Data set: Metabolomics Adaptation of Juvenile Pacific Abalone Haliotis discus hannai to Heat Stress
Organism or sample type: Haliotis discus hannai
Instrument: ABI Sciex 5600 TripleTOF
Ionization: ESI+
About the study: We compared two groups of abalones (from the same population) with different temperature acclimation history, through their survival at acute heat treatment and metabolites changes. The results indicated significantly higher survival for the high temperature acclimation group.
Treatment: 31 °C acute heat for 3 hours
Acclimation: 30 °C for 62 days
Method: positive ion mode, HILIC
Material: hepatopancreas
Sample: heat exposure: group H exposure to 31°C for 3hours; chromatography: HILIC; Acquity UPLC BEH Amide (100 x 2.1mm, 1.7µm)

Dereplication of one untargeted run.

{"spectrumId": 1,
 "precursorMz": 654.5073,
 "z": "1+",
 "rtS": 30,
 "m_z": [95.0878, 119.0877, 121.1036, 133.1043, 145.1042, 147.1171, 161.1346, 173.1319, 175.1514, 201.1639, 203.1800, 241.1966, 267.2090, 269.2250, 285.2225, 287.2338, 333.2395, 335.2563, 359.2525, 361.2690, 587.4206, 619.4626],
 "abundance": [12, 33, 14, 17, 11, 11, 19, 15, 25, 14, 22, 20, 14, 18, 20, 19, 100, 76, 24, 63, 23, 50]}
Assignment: Composition C39H69NNaO5+; not identified further. This ion alone may not settle the call.

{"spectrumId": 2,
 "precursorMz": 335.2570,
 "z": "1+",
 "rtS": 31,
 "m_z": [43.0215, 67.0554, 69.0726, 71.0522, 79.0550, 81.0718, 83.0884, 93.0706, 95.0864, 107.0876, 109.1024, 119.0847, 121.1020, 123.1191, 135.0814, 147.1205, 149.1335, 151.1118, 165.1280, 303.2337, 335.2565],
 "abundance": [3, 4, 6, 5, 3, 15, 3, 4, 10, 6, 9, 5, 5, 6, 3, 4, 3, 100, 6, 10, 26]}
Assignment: Peaks explained: 151.1118 C10H15O+, 81.0718 C6H9+. Composition C21H35O3+; not identified further. May be an in-source fragment of 1.

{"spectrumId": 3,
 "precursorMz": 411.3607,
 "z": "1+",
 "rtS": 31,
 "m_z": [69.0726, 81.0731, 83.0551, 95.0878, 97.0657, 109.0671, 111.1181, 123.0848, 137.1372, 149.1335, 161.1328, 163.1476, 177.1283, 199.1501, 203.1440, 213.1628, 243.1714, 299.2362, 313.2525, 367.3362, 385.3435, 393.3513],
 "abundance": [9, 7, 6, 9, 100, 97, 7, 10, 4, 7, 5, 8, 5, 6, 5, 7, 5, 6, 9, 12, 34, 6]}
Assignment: Main product ions: 367.3362 C27H43+, 109.0671 C7H9O+, 97.0657 C6H9O+. C29H47O+; most likely C29H46O as [M+H]+. No structure assigned. Likely class: Steroids and steroid derivatives.
Possible structures for C29H46O [M+H]+ (probability): Stigmasta-4,22-dien-3-one, CCC(C=CC(C)C1CCC2C3CCC4=CC(=O)CCC4(C)C3CCC12C)C(C)C: 0.21; C=C(CCC(C)C1CCC2C3CCC4=CC(=O)CCC4(C)C3CCC12C)C(C)CC: 0.03; something else: 0.76
